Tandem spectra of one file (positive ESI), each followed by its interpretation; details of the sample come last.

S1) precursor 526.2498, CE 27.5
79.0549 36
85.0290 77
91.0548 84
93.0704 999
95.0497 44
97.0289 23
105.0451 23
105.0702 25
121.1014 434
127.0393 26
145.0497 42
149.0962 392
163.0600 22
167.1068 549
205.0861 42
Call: Ion C22H40NO13+, likely [M+NH4]+ of C22H36O13; structure open.
Assigned peaks: 205.0861 = C12H13O3+; 167.1068 = C10H15O2+; 149.0962 = C10H13O+; 145.0497 = C6H9O4+; 121.1014 = C9H13+; 95.0497 = C6H7O+; 93.0704 = C7H9+; 91.0548 = C7H7+; 85.0290 = C4H5O2+

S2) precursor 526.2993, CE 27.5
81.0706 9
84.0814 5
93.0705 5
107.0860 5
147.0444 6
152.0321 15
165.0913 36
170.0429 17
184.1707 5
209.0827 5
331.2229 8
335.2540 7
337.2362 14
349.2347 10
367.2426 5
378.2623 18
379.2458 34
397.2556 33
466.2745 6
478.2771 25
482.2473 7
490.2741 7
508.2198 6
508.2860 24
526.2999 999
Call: C26H39F3N5O3+ fits the precursor and fragments; [M+H]+ of C26H38F3N5O3. Structure not assigned.
Assigned peaks: 526.2999 = C26H39F3N5O3+ precursor; 490.2741 = C26H36F2N4O3+•; 478.2771 = C25H36F2N4O3+•; 466.2745 = C24H36F2N4O3+•; 397.2556 = C23H35F2O3+; 378.2623 = C20H35F3NO2+; 335.2540 = C22H33F2+; 331.2229 = C22H29F2+; 184.1707 = C11H22NO+; 170.0429 = C5H7F3NO2+; 165.0913 = C10H13O2+; 152.0321 = C5H5F3NO+; 147.0444 = C9H7O2+; 84.0814 = C5H10N+; 81.0706 = C6H9+

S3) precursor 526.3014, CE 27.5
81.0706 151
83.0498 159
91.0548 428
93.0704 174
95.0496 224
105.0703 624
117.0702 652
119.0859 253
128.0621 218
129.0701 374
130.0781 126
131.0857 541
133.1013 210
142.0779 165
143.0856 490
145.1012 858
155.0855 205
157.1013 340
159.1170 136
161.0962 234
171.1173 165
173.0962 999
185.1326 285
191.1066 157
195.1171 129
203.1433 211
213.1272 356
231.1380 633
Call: Ion C27H44NO9+, likely [M+NH4]+ of C27H40O9; structure open.
Assigned peaks: 231.1380 = C15H19O2+; 213.1272 = C15H17O+; 203.1433 = C14H19O+; 195.1171 = C15H15+; 191.1066 = C12H15O2+; 185.1326 = C14H17+; 173.0962 = C12H13O+; 171.1173 = C13H15+; 161.0962 = C11H13O+; 159.1170 = C12H15+; 157.1013 = C12H13+; 155.0855 = C12H11+; 145.1012 = C11H13+; 143.0856 = C11H11+; 142.0779 = C11H10+•; 133.1013 = C10H13+; 131.0857 = C10H11+; 130.0781 = C10H10+•; 129.0701 = C10H9+; 128.0621 = C10H8+•; 119.0859 = C9H11+; 117.0702 = C9H9+; 105.0703 = C8H9+; 95.0496 = C6H7O+; 93.0704 = C7H9+; 91.0548 = C7H7+; 83.0498 = C5H7O+; 81.0706 = C6H9+

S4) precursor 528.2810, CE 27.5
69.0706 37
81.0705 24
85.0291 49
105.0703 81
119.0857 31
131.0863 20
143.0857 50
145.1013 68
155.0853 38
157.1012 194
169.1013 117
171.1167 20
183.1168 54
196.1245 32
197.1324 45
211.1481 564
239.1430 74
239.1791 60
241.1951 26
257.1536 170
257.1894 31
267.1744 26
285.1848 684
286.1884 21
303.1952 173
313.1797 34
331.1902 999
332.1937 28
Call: Ion C26H42NO10+, likely [M+NH4]+ of C26H38O10; structure open.
Assigned peaks: 331.1902 = C20H27O4+; 303.1952 = C19H27O3+; 285.1848 = C19H25O2+; 257.1536 = C17H21O2+; 239.1791 = C18H23+; 239.1430 = C17H19O+; 211.1481 = C16H19+; 197.1324 = C15H17+; 183.1168 = C14H15+; 169.1013 = C13H13+; 157.1012 = C12H13+; 145.1013 = C11H13+; 143.0857 = C11H11+; 105.0703 = C8H9+; 85.0291 = C4H5O2+

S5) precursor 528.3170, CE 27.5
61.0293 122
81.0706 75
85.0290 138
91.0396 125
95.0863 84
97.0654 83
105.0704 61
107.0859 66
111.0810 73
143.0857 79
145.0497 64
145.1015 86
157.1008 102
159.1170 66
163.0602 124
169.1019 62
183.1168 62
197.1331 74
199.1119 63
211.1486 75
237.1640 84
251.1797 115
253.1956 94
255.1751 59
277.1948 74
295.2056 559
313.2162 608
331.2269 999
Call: Ion C27H46NO9+, likely [M+NH4]+ of C27H42O9; structure open. Likely class: Steroids and steroid derivatives.
Assigned peaks: 331.2269 = C21H31O3+; 277.1948 = C21H25+; 255.1751 = C18H23O+; 253.1956 = C19H25+; 251.1797 = C19H23+; 237.1640 = C18H21+; 211.1486 = C16H19+; 199.1119 = C14H15O+; 197.1331 = C15H17+; 183.1168 = C14H15+; 169.1019 = C13H13+; 163.0602 = C6H11O5+; 159.1170 = C12H15+; 157.1008 = C12H13+; 145.1015 = C11H13+; 145.0497 = C6H9O4+; 143.0857 = C11H11+; 111.0810 = C7H11O+; 107.0859 = C8H11+; 105.0704 = C8H9+; 97.0654 = C6H9O+; 95.0863 = C7H11+; 91.0396 = C3H7O3+; 85.0290 = C4H5O2+; 81.0706 = C6H9+; 61.0293 = C2H5O2+

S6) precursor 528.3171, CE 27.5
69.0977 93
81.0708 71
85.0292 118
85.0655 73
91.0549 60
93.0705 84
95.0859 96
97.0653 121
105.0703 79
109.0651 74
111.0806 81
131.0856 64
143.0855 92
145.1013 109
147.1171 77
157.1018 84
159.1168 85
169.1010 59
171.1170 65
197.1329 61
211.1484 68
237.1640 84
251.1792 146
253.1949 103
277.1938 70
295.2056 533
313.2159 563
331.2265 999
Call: Ion C27H46NO9+, likely [M+NH4]+ of C27H42O9; structure open. Likely class: Steroids and steroid derivatives.
Assigned peaks: 331.2265 = C21H31O3+; 253.1949 = C19H25+; 251.1792 = C19H23+; 237.1640 = C18H21+; 211.1484 = C16H19+; 197.1329 = C15H17+; 171.1170 = C13H15+; 169.1010 = C13H13+; 159.1168 = C12H15+; 157.1018 = C12H13+; 147.1171 = C11H15+; 145.1013 = C11H13+; 143.0855 = C11H11+; 131.0856 = C10H11+; 111.0806 = C7H11O+; 109.0651 = C7H9O+; 105.0703 = C8H9+; 97.0653 = C6H9O+; 95.0859 = C7H11+; 93.0705 = C7H9+; 91.0549 = C7H7+; 85.0655 = C5H9O+; 85.0292 = C4H5O2+; 81.0708 = C6H9+

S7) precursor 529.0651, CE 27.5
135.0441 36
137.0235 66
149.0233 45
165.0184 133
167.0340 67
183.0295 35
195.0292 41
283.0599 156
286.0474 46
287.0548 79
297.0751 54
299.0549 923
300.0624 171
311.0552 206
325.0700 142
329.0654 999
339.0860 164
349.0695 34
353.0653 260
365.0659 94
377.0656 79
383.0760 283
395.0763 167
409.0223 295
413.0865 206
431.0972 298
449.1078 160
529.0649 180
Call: Ion C21H21O14S+, likely [M+H]+ of C21H20O14S; structure open.
Structure candidates for C21H20O14S [M+H]+, most likely first: 7% O=c1cc(-c2ccc(O)c(O)c2)oc2cc(O)c(C3OC(COS(=O)(=O)O)C(O)C(O)C3O)c(O)c12; 6% O=c1cc(-c2ccc(O)c(O)c2)oc2cc(O)c(C3OC(CO)C(O)C(O)C3OS(=O)(=O)O)c(O)c12 (in silico); 87% something else
Assigned peaks: 529.0649 = C21H21O14S+ precursor; 449.1078 = C21H21O11+; 431.0972 = C21H19O10+; 409.0223 = C17H13O10S+; 383.0760 = C20H15O8+; 365.0659 = C20H13O7+; 353.0653 = C19H13O7+; 339.0860 = C19H15O6+; 329.0654 = C17H13O7+; 311.0552 = C17H11O6+; 300.0624 = C16H12O6+•; 299.0549 = C16H11O6+; 287.0548 = C15H11O6+; 283.0599 = C16H11O5+; 195.0292 = C9H7O5+; 167.0340 = C8H7O4+; 165.0184 = C8H5O4+; 149.0233 = C8H5O3+; 137.0235 = C7H5O3+

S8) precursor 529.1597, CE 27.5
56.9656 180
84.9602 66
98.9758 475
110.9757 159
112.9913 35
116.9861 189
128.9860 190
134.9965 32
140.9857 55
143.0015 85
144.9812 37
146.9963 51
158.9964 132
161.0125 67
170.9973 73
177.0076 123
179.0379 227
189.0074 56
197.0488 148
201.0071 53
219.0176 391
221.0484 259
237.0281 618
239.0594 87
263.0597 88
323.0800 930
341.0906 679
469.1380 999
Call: No confident match or formula.

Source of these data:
Organism listed for the study: Sagittaria trifolia
MS platform: Q Exactive
Title: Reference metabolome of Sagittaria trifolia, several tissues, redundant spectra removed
